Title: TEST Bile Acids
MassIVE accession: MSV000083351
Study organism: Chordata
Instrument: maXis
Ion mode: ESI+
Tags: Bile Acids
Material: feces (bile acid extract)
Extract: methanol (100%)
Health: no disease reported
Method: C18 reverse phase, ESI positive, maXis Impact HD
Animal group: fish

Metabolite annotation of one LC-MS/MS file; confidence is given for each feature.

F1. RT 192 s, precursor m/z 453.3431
peak_list = [(453.3436, 9999, "C24H45N4O4+ (precursor)"), (436.3381, 895), (435.3336, 3637, "C24H43N4O3+ (H2O lost)"), (336.2284, 1606, "C18H30N3O3+ (C6H15NO lost)"), (327.2843, 411), (326.2801, 2069, "C18H36N3O2+ (C6H9NO2 lost)"), (228.1615, 466), (227.1777, 721), (226.1913, 1750, "C12H24N3O+"), (211.1538, 812), (210.1487, 5644, "C12H20NO2+"), (209.1648, 4167, "C12H21N2O+"), (182.1541, 1510, "C11H20NO+"), (100.1125, 1463, "C6H14N+")]
ID: Composition C24H45N4O4+; not identified further. Likely class: Lactams. (p = 1.00)

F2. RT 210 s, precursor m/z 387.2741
peak_list = [(255.1390, 272), (223.1453, 285), (220.1238, 242), (211.1101, 352), (207.1348, 266), (206.1330, 1369), (205.1313, 9999, "C10H18N2NaO+ (C10H18N2O lost)"), (203.1170, 247), (196.1254, 269), (191.0823, 237), (178.1214, 2303, "C9H14N4+•"), (176.1040, 234), (158.0607, 234), (113.0636, 245)]
ID: Composition C20H36N4NaO2+; not identified further. (p = 0.98)

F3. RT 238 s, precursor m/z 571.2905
peak_list = [(493.3434, 488), (492.3391, 2934), (491.3341, 9999, "C27H48NaO6+ (SO3 lost)"), (473.3214, 1077), (456.3139, 220), (455.3141, 477), (415.3216, 285), (184.0783, 253)]
ID: Likely formula C27H48O9S ([M+Na]+, ion C27H48NaO9S+). (p = 0.98).
Chance of each structure for C27H48O9S [M+Na]+: 5beta-scymnol sulfate, CC(CCC(O)C(CO)COS(=O)(=O)O)C1CCC2C3C(O)CC4CC(O)CCC4(C)C3CC(O)C12C, p=0.30 | other, p=0.70

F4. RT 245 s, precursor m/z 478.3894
peak_list = [(478.3889, 9999, "C29H52NO4+ (precursor)"), (461.3770, 878), (460.3771, 4311, "C29H50NO3+ (H2O lost)"), (442.3675, 1522, "C29H48NO2+ (2 H2O lost)"), (424.3571, 627, "C29H46NO+ (3 H2O lost)"), (397.3000, 434), (369.2207, 325), (287.1974, 558), (271.2041, 476), (231.1718, 521), (185.1314, 459), (171.1169, 357, "C13H15+"), (161.1296, 498), (133.1008, 394, "C10H13+")]
ID: Composition C29H52NO4+; not identified further. (p = 0.96)

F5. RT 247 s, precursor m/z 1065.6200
peak_list = [(985.6629, 212), (498.2956, 434), (497.2927, 1431), (453.3568, 227), (435.3463, 463, "C27H47O4+"), (419.3427, 446), (418.3392, 3059), (417.3358, 9999, "C27H45O3+"), (400.3286, 296), (399.3253, 1019, "C27H43O2+")]
ID: Composition C54H97O16S2+; not identified further. (p = 1.00).
Chance of each structure for C27H48O8S [2M+H]+: 5b-Cyprinol sulfate, CC(CCCC(CO)COS(=O)(=O)O)C1CCC2C3C(O)CC4CC(O)CCC4(C)C3CC(O)C12C, p=0.24 | CC(CCCC(CO)COS(=O)(=O)O)C1CCC2C3C(O)CC4CC(O)CCC4(C)C3C(O)CC12C, p=0.07 | CC(CCCC(C)(O)COS(=O)(=O)O)C1CCC2C3C(O)CC4CC(O)CCC4(C)C3CC(O)C12C, p=0.03 | other, p=0.66

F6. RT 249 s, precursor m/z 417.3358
peak_list = [(417.3365, 4594, "C27H45O3+ (precursor)"), (399.3246, 9999, "C27H43O2+ (H2O lost)"), (305.2470, 6513, "C20H33O2+ (C7H12O lost)"), (291.2313, 5751, "C19H31O2+ (C8H14O lost)"), (255.2110, 4101, "C19H27+ (C8H18O3 lost)"), (227.1805, 4199), (213.1640, 5995, "C16H21+"), (199.1475, 4704, "C15H19+"), (173.1315, 5273, "C13H17+"), (161.1329, 5541, "C12H17+"), (159.1172, 7319, "C12H15+"), (147.1172, 6284, "C11H15+"), (145.1012, 5834, "C11H13+"), (133.1017, 4919, "C10H13+")]
ID: Composition C27H45O3+; not identified further. Possibly formed in the source. (p = 1.00) Co-elutes with F5, which gives this ion as a fragment: possibly formed in the source.

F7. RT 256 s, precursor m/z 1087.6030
peak_list = [(1008.6377, 637), (1007.6486, 850, "C54H96NaO13S+ (SO3 lost)"), (557.3028, 633), (556.3000, 2597), (555.2958, 5971), (550.3408, 535), (498.2969, 742), (497.2941, 1752), (476.3417, 2780), (475.3380, 9999), (470.3840, 1311), (457.3281, 997, "C27H46NaO4+"), (418.3416, 807), (417.3356, 2571)]
ID: Composition C54H96NaO16S2+; not identified further. (p = 1.00)

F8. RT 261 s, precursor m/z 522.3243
peak_list = [(504.3142, 9999, "C29H46NO4S+ (H2O lost)"), (379.2985, 8857, "C27H39O+ (C2H9NO4S lost)"), (253.1957, 5639, "C19H25+"), (250.1104, 4321, "C10H20NO4S+"), (227.1787, 3940, "C17H23+"), (213.1639, 4145, "C16H21+"), (199.1480, 4472, "C15H19+"), (187.1475, 3037, "C14H19+"), (173.1328, 3408, "C13H17+"), (171.1164, 3825, "C13H15+"), (161.1323, 3152, "C12H17+"), (159.1171, 8339, "C12H15+"), (145.1010, 7363, "C11H13+"), (126.0215, 5297, "C2H8NO3S+")]
ID: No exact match. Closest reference: Taurocholic acid, CC(CCC(=O)NCCS(=O)(=O)O)C1CCC2C3C(O)CC4CC(O)CCC4(C)C3CC(O)C12C ([M+H-2H2O]+ 480.2778), shifted by +42.0470 (+C3H6). That gives C29H48NO5S+. Treat the relationship as a lead only.

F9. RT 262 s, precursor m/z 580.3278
peak_list = [(578.2789, 525), (577.2709, 595), (562.3175, 1077, "C29H49NNaO6S+ (H2O lost)"), (544.3080, 658), (528.2938, 347), (527.2971, 1603), (526.2947, 3862), (525.2747, 338), (524.2805, 616), (401.2784, 501), (400.2945, 332), (150.0017, 496), (148.0035, 9999), (142.9387, 465)]
ID: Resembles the [M+Na]+ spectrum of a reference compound (CC(CCC(O)C(C)C(=O)NCCS(=O)(=O)O)C1CCC2C3C(O)CC4CC(O)CCC4(C)C3CC(O)C12C, m/z 596.3228); the precursor differs by -O. Likely C29H51NO7S, observed as [M+Na]+. The scaffold is a hypothesis.

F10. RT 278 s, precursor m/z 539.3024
peak_list = [(459.3456, 2759, "C29H47O4+ (SO3 lost)"), (442.3385, 3027), (441.3349, 9999, "C29H45O3+ (H2O4S lost)"), (423.3278, 2585, "C26H47O2S+ (C3O5 lost)"), (333.2447, 2096, "C18H37O3S+"), (253.1964, 1986), (213.1644, 3354, "C16H21+"), (199.1487, 2007, "C15H19+"), (173.1321, 2719, "C13H17+"), (161.1340, 2993), (159.1168, 3049, "C12H15+"), (147.1167, 2937, "C11H15+"), (145.1002, 2328), (107.0862, 2052, "C8H11+")]
ID: Level 3: related to the [M+H-2H2O]+ ion of CARP toxin, CC(CCCC(CO)COS(=O)(=O)O)C1CCC2C3C(O)CC4CC(O)CCC4(C)C3CC(O)C12C, with +C2H2O (+42.0106 Da). Ion formula C29H47O7S+. The scaffold is a hypothesis.

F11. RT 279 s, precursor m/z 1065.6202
peak_list = [(986.6652, 219), (985.6664, 341), (905.7080, 236), (498.2957, 534), (497.2923, 1612), (435.3467, 597, "C27H47O4+"), (419.3420, 447), (418.3391, 2868), (417.3360, 9999, "C27H45O3+"), (400.3294, 364), (399.3257, 1254, "C27H43O2+")]
ID: Composition C54H97O16S2+; not identified further. Likely class: Steroids and steroid derivatives. (p = 1.00).
Chance of each structure for C27H48O8S [2M+H]+: 5b-Cyprinol sulfate, CC(CCCC(CO)COS(=O)(=O)O)C1CCC2C3C(O)CC4CC(O)CCC4(C)C3CC(O)C12C, p=0.24 | CC(CCCC(CO)COS(=O)(=O)O)C1CCC2C3C(O)CC4CC(O)CCC4(C)C3C(O)CC12C, p=0.07 | CC(CCCC(C)(O)COS(=O)(=O)O)C1CCC2C3C(O)CC4CC(O)CCC4(C)C3CC(O)C12C, p=0.03 | other, p=0.66

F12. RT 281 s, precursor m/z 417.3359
peak_list = [(417.3361, 3008, "C27H45O3+ (precursor)"), (399.3269, 9999, "C27H43O2+ (H2O lost)"), (305.2459, 3960), (291.2331, 3642), (227.1800, 4301, "C17H23+ (C10H22O3 lost)"), (213.1632, 4602, "C16H21+"), (201.1655, 2531), (199.1506, 3088), (187.1472, 2744, "C14H19+"), (173.1319, 3610, "C13H17+"), (159.1190, 3125), (147.1179, 3322), (145.1015, 7094, "C11H13+"), (133.1021, 4943, "C10H13+")]
ID: Precursor ion composition C27H45O3+; no structure assigned. May be an in-source fragment of F11.
